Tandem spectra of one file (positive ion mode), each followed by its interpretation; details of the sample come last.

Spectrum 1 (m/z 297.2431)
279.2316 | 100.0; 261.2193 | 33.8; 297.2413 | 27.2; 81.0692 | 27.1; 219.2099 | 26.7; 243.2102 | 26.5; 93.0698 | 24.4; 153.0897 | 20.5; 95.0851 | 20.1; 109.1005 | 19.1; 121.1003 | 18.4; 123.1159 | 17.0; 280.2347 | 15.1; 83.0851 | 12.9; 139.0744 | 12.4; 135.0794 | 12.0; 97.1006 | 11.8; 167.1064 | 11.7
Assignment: The ion is C18H33O3+. Estimated probability 0.97. Elutes at 5.0 min.
Peak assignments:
297.2413 C18H33O3+ precursor
279.2316 C18H31O2+ loss of H2O
243.2102 C18H27+ loss of 3 H2O
219.2099 C16H27+ loss of C2H6O3
167.1064 C10H15O2+
153.0897 C9H13O2+
139.0744 C8H11O2+
135.0794 C9H11O+
123.1159 C9H15+
121.1003 C9H13+
109.1005 C8H13+
97.1006 C7H13+
95.0851 C7H11+
93.0698 C7H9+
83.0851 C6H11+
81.0692 C6H9+

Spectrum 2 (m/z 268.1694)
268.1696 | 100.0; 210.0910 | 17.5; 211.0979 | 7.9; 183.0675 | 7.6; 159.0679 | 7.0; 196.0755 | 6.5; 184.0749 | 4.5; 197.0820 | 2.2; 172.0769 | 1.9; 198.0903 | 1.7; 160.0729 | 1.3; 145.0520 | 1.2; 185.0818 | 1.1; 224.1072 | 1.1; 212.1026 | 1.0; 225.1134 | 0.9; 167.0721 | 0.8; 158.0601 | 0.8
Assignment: The ion is C18H22NO+. Estimated probability 0.99. Elutes at 5.1 min.
Peak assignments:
268.1696 C18H22NO+ precursor
224.1072 C15H14NO+ loss of C3H8
211.0979 C14H13NO+•
210.0910 C14H12NO+ loss of C4H10
198.0903 C13H12NO+ loss of C5H10
196.0755 C13H10NO+ loss of C5H12
184.0749 C12H10NO+ loss of C6H12
183.0675 C12H9NO+•
159.0679 C10H9NO+•
158.0601 C10H8NO+

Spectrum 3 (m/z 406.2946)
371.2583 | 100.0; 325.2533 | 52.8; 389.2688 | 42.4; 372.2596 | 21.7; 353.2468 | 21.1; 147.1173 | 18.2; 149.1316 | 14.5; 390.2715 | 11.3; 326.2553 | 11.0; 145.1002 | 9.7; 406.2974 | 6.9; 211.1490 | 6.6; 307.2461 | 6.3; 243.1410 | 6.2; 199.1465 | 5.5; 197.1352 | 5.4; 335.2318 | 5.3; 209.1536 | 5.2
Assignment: Likely formula C24H36O4 ([M+NH4]+, ion C24H40NO4+). Likely class: Steroids and steroid derivatives. Estimated probability 0.96. Elutes at 5.1 min.
Chance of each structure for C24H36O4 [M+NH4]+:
0.45 3,12-Diketocholanic acid, CC(CCC(=O)O)C1CCC2C3CCC4CC(=O)CCC4(C)C3CC(=O)C12C
0.07 3,7-Diketocholanic acid, CC(CCC(=O)O)C1CCC2C3C(=O)CC4CC(=O)CCC4(C)C3CCC12C
0.48 none of these
Peak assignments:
406.2974 C24H40NO4+ precursor
389.2688 C24H37O4+ loss of NH3
371.2583 C24H35O3+ loss of H2O + NH3
353.2468 C24H33O2+ loss of 2 H2O + NH3
209.1536 C13H21O2+
149.1316 C11H17+
147.1173 C11H15+
145.1002 C11H13+

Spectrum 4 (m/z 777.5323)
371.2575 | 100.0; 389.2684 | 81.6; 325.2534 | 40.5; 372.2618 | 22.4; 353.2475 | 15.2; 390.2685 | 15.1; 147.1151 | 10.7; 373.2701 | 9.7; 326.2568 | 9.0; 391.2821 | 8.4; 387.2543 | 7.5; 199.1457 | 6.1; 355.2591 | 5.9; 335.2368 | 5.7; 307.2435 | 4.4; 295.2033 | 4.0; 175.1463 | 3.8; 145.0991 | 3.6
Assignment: The ion is C48H73O8+. Estimated probability 1.00. Elutes at 5.1 min.
Peak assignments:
391.2821 C24H39O4+
389.2684 C24H37O4+
371.2575 C24H35O3+
353.2475 C24H33O2+
335.2368 C24H31O+

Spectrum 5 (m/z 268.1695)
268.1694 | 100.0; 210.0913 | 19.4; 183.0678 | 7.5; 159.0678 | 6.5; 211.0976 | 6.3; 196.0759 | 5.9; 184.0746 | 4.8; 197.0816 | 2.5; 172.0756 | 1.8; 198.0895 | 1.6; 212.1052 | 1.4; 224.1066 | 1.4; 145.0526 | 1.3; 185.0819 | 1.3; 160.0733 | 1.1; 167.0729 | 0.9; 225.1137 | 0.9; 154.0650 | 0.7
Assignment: The ion is C18H22NO+. Estimated probability 0.99. Elutes at 5.1 min.
Peak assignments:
268.1694 C18H22NO+ precursor
224.1066 C15H14NO+ loss of C3H8
210.0913 C14H12NO+ loss of C4H10
196.0759 C13H10NO+ loss of C5H12
184.0746 C12H10NO+ loss of C6H12
183.0678 C12H9NO+•
172.0756 C11H10NO+ loss of C7H12
159.0678 C10H9NO+•

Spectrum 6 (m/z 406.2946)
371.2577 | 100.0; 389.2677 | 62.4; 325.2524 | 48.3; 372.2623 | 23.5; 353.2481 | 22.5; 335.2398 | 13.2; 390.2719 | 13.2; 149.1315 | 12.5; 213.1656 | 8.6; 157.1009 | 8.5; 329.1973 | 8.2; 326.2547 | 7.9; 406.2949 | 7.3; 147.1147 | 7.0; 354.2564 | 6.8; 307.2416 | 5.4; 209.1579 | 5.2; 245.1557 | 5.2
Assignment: Likely formula C24H36O4 ([M+NH4]+, ion C24H40NO4+). Estimated probability 0.96. Elutes at 5.1 min.
Chance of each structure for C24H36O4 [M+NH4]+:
0.40 3,12-Diketocholanic acid, CC(CCC(=O)O)C1CCC2C3CCC4CC(=O)CCC4(C)C3CC(=O)C12C
0.03 3,7-Diketocholanic acid, CC(CCC(=O)O)C1CCC2C3C(=O)CC4CC(=O)CCC4(C)C3CCC12C
0.57 none of these
Peak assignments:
406.2949 C24H40NO4+ precursor
389.2677 C24H37O4+ loss of NH3
371.2577 C24H35O3+ loss of H2O + NH3
353.2481 C24H33O2+ loss of 2 H2O + NH3
325.2524 C23H33O+ loss of CH7NO3
307.2416 C23H31+ loss of CH9NO4
157.1009 C12H13+
149.1315 C11H17+

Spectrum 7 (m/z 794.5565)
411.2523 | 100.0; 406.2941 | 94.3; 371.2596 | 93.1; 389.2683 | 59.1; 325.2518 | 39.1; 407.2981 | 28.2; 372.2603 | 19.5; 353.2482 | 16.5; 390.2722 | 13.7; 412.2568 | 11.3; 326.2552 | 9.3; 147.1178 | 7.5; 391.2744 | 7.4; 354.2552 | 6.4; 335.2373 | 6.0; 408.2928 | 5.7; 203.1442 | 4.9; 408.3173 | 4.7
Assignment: The ion is C48H76NO8+. This ion alone may not settle the call. Estimated probability 0.90. Elutes at 5.1 min.
Peak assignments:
411.2523 C26H35O4+
406.2941 C24H40NO4+
389.2683 C24H37O4+
371.2596 C27H33N+•
353.2482 C24H33O2+
335.2373 C24H31O+
325.2518 C23H33O+

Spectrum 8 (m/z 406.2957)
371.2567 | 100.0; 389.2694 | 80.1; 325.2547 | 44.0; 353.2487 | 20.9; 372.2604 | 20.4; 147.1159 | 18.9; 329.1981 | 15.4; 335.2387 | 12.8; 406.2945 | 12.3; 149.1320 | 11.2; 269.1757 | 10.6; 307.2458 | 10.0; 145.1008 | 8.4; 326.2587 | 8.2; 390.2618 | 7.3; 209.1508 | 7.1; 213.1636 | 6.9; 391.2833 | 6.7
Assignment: Likely formula C24H36O4 ([M+NH4]+, ion C24H40NO4+). Estimated probability 0.96. Elutes at 5.1 min.
Chance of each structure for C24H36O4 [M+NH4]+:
0.40 3,12-Diketocholanic acid, CC(CCC(=O)O)C1CCC2C3CCC4CC(=O)CCC4(C)C3CC(=O)C12C
0.03 3,7-Diketocholanic acid, CC(CCC(=O)O)C1CCC2C3C(=O)CC4CC(=O)CCC4(C)C3CCC12C
0.57 none of these
Peak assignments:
406.2945 C24H40NO4+ precursor
390.2618 C23H36NO4+ loss of CH4
389.2694 C24H37O4+ loss of NH3
371.2567 C24H35O3+ loss of H2O + NH3
213.1636 C16H21+
149.1320 C11H17+
147.1159 C11H15+
145.1008 C11H13+

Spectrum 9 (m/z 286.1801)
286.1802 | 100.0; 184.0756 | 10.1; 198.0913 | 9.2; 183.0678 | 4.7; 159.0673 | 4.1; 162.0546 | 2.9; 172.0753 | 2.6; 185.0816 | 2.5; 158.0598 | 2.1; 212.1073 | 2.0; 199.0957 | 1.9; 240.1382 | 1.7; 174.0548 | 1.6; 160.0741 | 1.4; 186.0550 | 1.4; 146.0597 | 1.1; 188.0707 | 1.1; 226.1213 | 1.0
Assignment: C18H23NO2, [M+H]+, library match (level 2). SMILES CCCCCC=CCc1c(C)c(O)c2ccccc2[n+]1[O-]. Elutes at 5.1 min.
Peak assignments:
286.1802 C18H24NO2+ precursor
240.1382 C16H18NO+ loss of C2H6O
226.1213 C15H16NO+ loss of C3H8O
212.1073 C14H14NO+ loss of C4H10O
198.0913 C13H12NO+ loss of C5H12O
188.0707 C11H10NO2+ from *Cc1c(C)c(O)c2ccccc2[n+]1[O-]
186.0550 C11H8NO2+
184.0756 C12H10NO+
183.0678 C12H9NO+•
174.0548 C10H8NO2+ from *c1c(C)c(O)c2ccccc2[n+]1[O-]
172.0753 C11H10NO+
162.0546 C9H8NO2+
159.0673 C10H9NO+•
158.0598 C10H8NO+
146.0597 C9H8NO+

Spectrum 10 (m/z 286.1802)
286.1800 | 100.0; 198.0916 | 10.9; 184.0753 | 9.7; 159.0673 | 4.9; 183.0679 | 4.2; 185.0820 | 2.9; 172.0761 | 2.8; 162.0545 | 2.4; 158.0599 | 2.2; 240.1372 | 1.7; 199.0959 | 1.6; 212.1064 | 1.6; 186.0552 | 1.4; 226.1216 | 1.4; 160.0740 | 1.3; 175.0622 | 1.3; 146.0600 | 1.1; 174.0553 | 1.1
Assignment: C18H23NO2, [M+H]+, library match (level 2). SMILES c12ccccc1c(O)c(C)c(CC=CCCCCC)[n+]2[O-]. Elutes at 5.1 min.
Peak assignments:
286.1800 C18H24NO2+ precursor
240.1372 C16H18NO+ loss of C2H6O
226.1216 C15H16NO+ loss of C3H8O
212.1064 C14H14NO+ loss of C4H10O
198.0916 C13H12NO+ loss of C5H12O
186.0552 C11H8NO2+
184.0753 C12H10NO+
183.0679 C12H9NO+•
175.0622 C10H9NO2+•
174.0553 C10H8NO2+ from *c1c(C)c(O)c2ccccc2[n+]1[O-]
172.0761 C11H10NO+
162.0545 C9H8NO2+
159.0673 C10H9NO+•
158.0599 C10H8NO+
146.0600 C9H8NO+

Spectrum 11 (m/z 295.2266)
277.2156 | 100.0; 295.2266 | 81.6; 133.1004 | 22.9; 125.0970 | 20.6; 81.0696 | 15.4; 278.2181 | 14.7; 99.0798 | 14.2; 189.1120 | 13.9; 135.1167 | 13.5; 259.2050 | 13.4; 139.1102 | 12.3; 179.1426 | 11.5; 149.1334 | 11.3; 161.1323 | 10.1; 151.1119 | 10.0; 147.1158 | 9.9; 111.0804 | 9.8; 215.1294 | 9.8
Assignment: The ion is C18H31O3+. Estimated probability 1.00. Elutes at 5.2 min.
Peak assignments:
295.2266 C18H31O3+ precursor
277.2156 C18H29O2+ loss of H2O
259.2050 C18H27O+ loss of 2 H2O
179.1426 C12H19O+
161.1323 C12H17+
151.1119 C10H15O+
147.1158 C11H15+
135.1167 C10H15+
133.1004 C10H13+
111.0804 C7H11O+
99.0798 C6H11O+
81.0696 C6H9+

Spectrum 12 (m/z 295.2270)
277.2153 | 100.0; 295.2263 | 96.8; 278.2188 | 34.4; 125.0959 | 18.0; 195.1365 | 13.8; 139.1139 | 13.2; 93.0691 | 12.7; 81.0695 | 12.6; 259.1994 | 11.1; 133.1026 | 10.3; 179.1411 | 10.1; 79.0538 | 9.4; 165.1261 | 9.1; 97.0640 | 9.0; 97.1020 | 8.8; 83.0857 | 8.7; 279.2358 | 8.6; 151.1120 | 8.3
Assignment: The ion is C18H31O3+. Estimated probability 1.00. Elutes at 5.2 min.
Peak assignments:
295.2263 C18H31O3+ precursor
277.2153 C18H29O2+ loss of H2O
165.1261 C11H17O+
151.1120 C10H15O+
125.0959 C8H13O+
97.0640 C6H9O+
93.0691 C7H9+
83.0857 C6H11+
81.0695 C6H9+
79.0538 C6H7+

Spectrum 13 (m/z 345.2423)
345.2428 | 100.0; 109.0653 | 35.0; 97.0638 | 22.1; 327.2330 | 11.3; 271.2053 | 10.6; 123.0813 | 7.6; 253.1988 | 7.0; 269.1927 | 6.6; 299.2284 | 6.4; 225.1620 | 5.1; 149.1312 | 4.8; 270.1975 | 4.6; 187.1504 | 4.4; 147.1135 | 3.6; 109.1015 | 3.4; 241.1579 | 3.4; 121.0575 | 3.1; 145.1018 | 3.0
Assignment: The ion is C22H33O3+. Estimated probability 1.00. Elutes at 5.2 min.
Chance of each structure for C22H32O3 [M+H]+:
0.26 Testosterone propionate, CCC(=O)OC1CCC2C3CCC4=CC(=O)CCC4(C)C3CCC12C
0.13 3-oxo-23,24-bisnor-4-cholenoate, CC(C(=O)O)C1CCC2C3CCC4=CC(=O)CCC4(C)C3CCC12C
0.09 CC12CCC(=O)C=C1CCC1(C)C2CCC2(C)C(C(=O)CO)CCC21
0.05 CCOC(=O)C1CCC2C3CCC4=CC(=O)CCC4(C)C3CCC12C
0.05 CC(=O)C1(CO)CCC2C3CCC4=CC(=O)CCC4(C)C3CCC21C
0.42 none of these
Peak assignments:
345.2428 C22H33O3+ precursor
271.2053 C19H27O+ loss of C3H6O2
270.1975 C19H26O+•
241.1579 C17H21O+
149.1312 C11H17+
145.1018 C11H13+
109.1015 C8H13+
109.0653 C7H9O+
97.0638 C6H9O+

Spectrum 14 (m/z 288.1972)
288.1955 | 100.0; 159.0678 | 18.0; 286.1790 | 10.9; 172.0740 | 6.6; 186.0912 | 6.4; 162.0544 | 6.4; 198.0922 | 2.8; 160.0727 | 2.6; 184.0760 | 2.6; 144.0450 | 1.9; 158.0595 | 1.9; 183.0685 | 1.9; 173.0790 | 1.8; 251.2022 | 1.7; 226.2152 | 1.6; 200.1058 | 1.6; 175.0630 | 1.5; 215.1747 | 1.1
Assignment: The ion is C18H26NO2+. Estimated probability 0.98. Elutes at 5.3 min.
Peak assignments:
288.1955 C18H26NO2+ precursor
200.1058 C13H14NO+ loss of C5H12O
186.0912 C12H12NO+
162.0544 C9H8NO2+
159.0678 C10H9NO+•
158.0595 C10H8NO+
144.0450 C9H6NO+

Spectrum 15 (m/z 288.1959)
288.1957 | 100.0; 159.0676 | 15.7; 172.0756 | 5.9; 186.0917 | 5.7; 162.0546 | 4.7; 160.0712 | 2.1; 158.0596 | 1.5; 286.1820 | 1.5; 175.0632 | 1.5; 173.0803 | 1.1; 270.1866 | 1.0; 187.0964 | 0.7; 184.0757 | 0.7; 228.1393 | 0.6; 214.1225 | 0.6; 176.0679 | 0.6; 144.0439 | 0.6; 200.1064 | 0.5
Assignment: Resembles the [M+H]+ spectrum of a known compound (CCCCCCCCCc1c(C)c(O)c2ccccc2[n+]1[O-], m/z 302.2115); the precursor differs by -CH2. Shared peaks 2, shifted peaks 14. Likely C18H25NO2, observed as [M+H]+. Suggests one CH2 fewer (demethylated form or lower homolog). The scaffold is a hypothesis. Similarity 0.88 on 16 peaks. Elutes at 5.3 min.
Peak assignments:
288.1957 C18H26NO2+ precursor
214.1225 C14H16NO+ loss of C4H10O
200.1064 C13H14NO+ loss of C5H12O
186.0917 C12H12NO+
172.0756 C11H10NO+
162.0546 C9H8NO2+
159.0676 C10H9NO+•
158.0596 C10H8NO+
144.0439 C9H6NO+

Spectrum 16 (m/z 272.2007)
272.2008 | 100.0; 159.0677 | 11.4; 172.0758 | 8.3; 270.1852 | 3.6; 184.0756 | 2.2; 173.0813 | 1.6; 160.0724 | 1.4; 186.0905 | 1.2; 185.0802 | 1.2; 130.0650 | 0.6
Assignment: The ion is C18H26NO+. Estimated probability 1.00. Elutes at 5.3 min.
Peak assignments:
272.2008 C18H26NO+ precursor
186.0905 C12H12NO+ loss of C6H14
172.0758 C11H10NO+
159.0677 C10H9NO+•
130.0650 C9H8N+

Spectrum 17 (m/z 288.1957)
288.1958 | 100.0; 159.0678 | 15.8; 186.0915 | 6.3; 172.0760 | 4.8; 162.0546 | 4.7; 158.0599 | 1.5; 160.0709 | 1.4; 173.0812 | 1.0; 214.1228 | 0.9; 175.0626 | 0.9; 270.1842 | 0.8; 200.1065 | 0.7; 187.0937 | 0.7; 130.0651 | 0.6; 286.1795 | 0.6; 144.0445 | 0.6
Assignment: The ion is C18H26NO2+. Likely class: Quinolines and derivatives. Estimated probability 1.00. Elutes at 5.3 min.
Peak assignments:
288.1958 C18H26NO2+ precursor
270.1842 C18H24NO+ loss of H2O
214.1228 C14H16NO+ loss of C4H10O
200.1065 C13H14NO+ loss of C5H12O
186.0915 C12H12NO+
172.0760 C11H10NO+
162.0546 C9H8NO2+
159.0678 C10H9NO+•
158.0599 C10H8NO+
130.0651 C9H8N+

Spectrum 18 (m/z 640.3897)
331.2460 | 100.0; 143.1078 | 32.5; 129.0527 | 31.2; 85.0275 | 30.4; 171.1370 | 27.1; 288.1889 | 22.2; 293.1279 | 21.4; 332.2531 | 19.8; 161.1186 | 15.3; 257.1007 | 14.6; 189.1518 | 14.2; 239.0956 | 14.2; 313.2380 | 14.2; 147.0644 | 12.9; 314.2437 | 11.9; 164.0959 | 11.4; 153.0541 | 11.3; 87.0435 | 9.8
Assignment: The ion is C30H58NO13+. Estimated probability 0.90. Elutes at 5.4 min.
Peak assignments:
331.2460 C18H35O5+
313.2380 C21H31NO+•
257.1007 C12H17O6+
189.1518 C13H19N+•
171.1370 C10H19O2+
161.1186 C11H15N+•
153.0541 C8H9O3+
147.0644 C6H11O4+
87.0435 C4H7O2+
85.0275 C4H5O2+

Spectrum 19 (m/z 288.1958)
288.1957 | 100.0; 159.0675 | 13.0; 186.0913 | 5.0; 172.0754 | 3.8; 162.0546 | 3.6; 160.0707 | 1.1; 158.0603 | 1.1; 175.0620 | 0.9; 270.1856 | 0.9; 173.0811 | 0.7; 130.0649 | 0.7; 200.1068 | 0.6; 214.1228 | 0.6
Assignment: The ion is C18H26NO2+. Estimated probability 1.00. Elutes at 5.4 min.
Peak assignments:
288.1957 C18H26NO2+ precursor
270.1856 C18H24NO+ loss of H2O
214.1228 C14H16NO+ loss of C4H10O
200.1068 C13H14NO+ loss of C5H12O
186.0913 C12H12NO+
172.0754 C11H10NO+
162.0546 C9H8NO2+
159.0675 C10H9NO+•
158.0603 C10H8NO+
130.0649 C9H8N+

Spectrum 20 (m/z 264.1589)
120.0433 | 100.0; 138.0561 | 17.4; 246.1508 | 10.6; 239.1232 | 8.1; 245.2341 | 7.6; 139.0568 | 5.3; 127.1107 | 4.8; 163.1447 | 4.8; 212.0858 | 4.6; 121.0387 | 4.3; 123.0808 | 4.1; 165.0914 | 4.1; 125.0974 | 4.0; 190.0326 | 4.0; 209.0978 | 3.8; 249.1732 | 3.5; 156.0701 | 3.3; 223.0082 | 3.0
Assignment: No annotation. Elutes at 5.5 min.

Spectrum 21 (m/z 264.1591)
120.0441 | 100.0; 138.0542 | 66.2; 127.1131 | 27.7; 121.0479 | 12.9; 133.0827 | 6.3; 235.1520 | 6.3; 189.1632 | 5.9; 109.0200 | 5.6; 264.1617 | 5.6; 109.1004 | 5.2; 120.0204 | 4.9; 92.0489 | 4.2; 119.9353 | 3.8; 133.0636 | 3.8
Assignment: Likely formula C15H21NO3 ([M+H]+, ion C15H22NO3+). Estimated probability 0.95. Elutes at 5.5 min.
Chance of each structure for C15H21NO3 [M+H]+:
0.35 N-octanoylanthranilic acid, CCCCCCCC(=O)Nc1ccccc1C(=O)O
0.07 octanoyl 2-aminobenzoate, CCCCCCCC(=O)OC(=O)c1ccccc1N
0.58 none of these
Peak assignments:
264.1617 C15H22NO3+ precursor
189.1632 C14H21+ loss of CHNO3
138.0542 C7H8NO2+
120.0441 C7H6NO+
109.1004 C8H13+
92.0489 C6H6N+

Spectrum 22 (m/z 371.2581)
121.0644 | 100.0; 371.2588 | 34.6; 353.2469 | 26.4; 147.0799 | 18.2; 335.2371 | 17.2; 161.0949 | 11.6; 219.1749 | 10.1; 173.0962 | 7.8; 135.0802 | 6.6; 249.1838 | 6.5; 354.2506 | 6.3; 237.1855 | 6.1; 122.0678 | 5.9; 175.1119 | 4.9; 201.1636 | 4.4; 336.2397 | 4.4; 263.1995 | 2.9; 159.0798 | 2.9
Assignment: The ion is C24H35O3+. Estimated probability 1.00. Elutes at 5.6 min.
Peak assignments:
371.2588 C24H35O3+ precursor
353.2469 C24H33O2+ loss of H2O
335.2371 C24H31O+ loss of 2 H2O
249.1838 C16H25O2+
201.1636 C15H21+
175.1119 C12H15O+
173.0962 C12H13O+
161.0949 C11H13O+
147.0799 C10H11O+
135.0802 C9H11O+
121.0644 C8H9O+

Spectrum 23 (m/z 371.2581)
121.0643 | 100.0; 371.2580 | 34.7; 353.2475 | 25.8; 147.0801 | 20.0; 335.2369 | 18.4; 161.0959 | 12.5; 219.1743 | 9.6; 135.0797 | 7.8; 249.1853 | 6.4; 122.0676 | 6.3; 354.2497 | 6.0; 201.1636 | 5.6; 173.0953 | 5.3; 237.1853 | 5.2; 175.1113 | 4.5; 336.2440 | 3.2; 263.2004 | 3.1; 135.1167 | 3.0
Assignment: The ion is C24H35O3+. Estimated probability 1.00. Elutes at 5.6 min.
Peak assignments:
371.2580 C24H35O3+ precursor
353.2475 C24H33O2+ loss of H2O
335.2369 C24H31O+ loss of 2 H2O
249.1853 C16H25O2+
237.1853 C15H25O2+
219.1743 C15H23O+
201.1636 C15H21+
175.1113 C12H15O+
173.0953 C12H13O+
161.0959 C11H13O+
147.0801 C10H11O+
135.0797 C9H11O+
121.0643 C8H9O+

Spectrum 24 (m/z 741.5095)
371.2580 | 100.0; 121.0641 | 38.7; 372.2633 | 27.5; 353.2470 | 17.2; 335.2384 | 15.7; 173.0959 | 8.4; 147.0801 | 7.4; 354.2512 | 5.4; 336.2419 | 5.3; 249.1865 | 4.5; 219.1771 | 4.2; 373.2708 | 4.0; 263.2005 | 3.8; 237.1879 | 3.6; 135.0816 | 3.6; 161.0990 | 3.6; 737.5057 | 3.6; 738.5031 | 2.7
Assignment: The ion is C48H69O6+. Estimated probability 0.99. Elutes at 5.6 min.
Peak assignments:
371.2580 C24H35O3+
353.2470 C24H33O2+
173.0959 C12H13O+
147.0801 C10H11O+
121.0641 C8H9O+

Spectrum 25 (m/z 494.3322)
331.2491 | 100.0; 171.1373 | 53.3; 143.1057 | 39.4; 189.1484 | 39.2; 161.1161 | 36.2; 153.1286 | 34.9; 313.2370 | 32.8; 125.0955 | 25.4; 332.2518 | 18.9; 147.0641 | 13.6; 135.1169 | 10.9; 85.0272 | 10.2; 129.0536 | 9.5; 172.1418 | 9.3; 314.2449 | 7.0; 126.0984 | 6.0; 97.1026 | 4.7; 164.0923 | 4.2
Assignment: The ion is C24H48NO9+. Likely class: Fatty Acyls. Estimated probability 1.00. Elutes at 5.7 min.
Peak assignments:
331.2491 C21H33NO2+•
313.2370 C18H33O4+
189.1484 C10H21O3+
171.1373 C10H19O2+
164.0923 C6H14NO4+
161.1161 C8H17O3+
147.0641 C6H11O4+
143.1057 C8H15O2+
135.1169 C10H15+
129.0536 C6H9O3+
125.0955 C8H13O+
85.0272 C4H5O2+

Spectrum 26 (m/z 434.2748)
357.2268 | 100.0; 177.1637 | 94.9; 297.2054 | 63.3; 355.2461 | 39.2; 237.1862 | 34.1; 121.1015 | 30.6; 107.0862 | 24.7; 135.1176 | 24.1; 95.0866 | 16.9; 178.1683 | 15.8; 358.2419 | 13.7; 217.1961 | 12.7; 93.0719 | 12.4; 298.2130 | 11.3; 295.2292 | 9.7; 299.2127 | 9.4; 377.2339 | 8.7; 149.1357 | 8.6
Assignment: Likely formula C21H36O8 ([M+NH4]+, ion C21H40NO8+). Estimated probability 0.96. Elutes at 5.7 min.
Chance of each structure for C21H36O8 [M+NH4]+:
0.07 [7-acetyloxy-4,4-bis(3-acetyloxypropyl)heptyl] acetate, CC(=O)OCCCC(CCCOC(C)=O)(CCCOC(C)=O)CCCOC(C)=O
0.05 [(2S,3S,4R)-2,3,4-triacetyloxytridecyl] acetate, CCCCCCCCCC(OC(C)=O)C(OC(C)=O)C(COC(C)=O)OC(C)=O
0.88 none of these
Peak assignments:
357.2268 C19H33O6+ loss of C2H7NO2
355.2461 C20H35O5+ loss of CH5NO3
297.2054 C17H29O4+
177.1637 C13H21+
121.1015 C9H13+
107.0862 C8H11+

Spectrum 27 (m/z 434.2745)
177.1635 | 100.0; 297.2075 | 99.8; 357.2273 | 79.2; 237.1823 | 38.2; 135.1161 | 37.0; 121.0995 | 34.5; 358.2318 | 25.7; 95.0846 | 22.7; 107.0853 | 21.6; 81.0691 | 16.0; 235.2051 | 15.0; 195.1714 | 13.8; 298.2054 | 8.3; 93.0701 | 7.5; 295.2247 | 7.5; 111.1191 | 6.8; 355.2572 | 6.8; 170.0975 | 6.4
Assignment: The ion is C21H40NO8+. Likely class: Carboxylic acids and derivatives. Estimated probability 1.00. Elutes at 5.7 min.
Peak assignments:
357.2273 C19H33O6+ loss of C2H7NO2
297.2075 C20H27NO+•
235.2051 C16H27O+
177.1635 C13H21+
135.1161 C10H15+
107.0853 C8H11+
95.0846 C7H11+
93.0701 C7H9+
81.0691 C6H9+

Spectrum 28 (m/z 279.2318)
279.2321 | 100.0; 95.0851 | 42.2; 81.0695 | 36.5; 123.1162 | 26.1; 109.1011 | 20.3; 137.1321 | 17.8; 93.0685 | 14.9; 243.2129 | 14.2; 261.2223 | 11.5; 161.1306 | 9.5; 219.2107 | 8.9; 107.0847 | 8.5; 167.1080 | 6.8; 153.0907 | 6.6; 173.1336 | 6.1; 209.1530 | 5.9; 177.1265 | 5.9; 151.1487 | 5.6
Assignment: The ion is C18H31O2+. Estimated probability 1.00. Elutes at 5.8 min.
Peak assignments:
279.2321 C18H31O2+ precursor
219.2107 C16H27+ loss of C2H4O2
209.1530 C13H21O2+ loss of C5H10
177.1265 C12H17O+
153.0907 C9H13O2+
151.1487 C11H19+
137.1321 C10H17+
123.1162 C9H15+
109.1011 C8H13+
107.0847 C8H11+
95.0851 C7H11+
81.0695 C6H9+

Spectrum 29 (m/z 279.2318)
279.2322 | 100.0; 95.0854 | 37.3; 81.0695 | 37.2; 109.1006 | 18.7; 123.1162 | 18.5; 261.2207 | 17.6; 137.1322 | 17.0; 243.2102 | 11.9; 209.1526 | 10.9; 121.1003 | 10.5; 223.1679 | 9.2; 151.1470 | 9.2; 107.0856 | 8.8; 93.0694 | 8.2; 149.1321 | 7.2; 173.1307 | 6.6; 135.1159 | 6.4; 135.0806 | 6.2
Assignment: The ion is C18H31O2+. Likely class: Fatty Acyls. Estimated probability 1.00. Elutes at 5.8 min.
Peak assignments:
279.2322 C18H31O2+ precursor
261.2207 C18H29O+ loss of H2O
243.2102 C18H27+ loss of 2 H2O
223.1679 C14H23O2+ loss of C4H8
209.1526 C13H21O2+ loss of C5H10
151.1470 C11H19+
149.1321 C11H17+
137.1322 C10H17+
135.1159 C10H15+
135.0806 C9H11O+
123.1162 C9H15+
121.1003 C9H13+
109.1006 C8H13+
107.0856 C8H11+
95.0854 C7H11+
93.0694 C7H9+
81.0695 C6H9+

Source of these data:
Sample origin: Homo sapiens
MS platform: maXis
Study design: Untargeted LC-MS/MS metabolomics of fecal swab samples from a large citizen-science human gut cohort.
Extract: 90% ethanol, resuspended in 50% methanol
Material: feces
Data set: AmericanGut3K dataset
Tags: Fecal
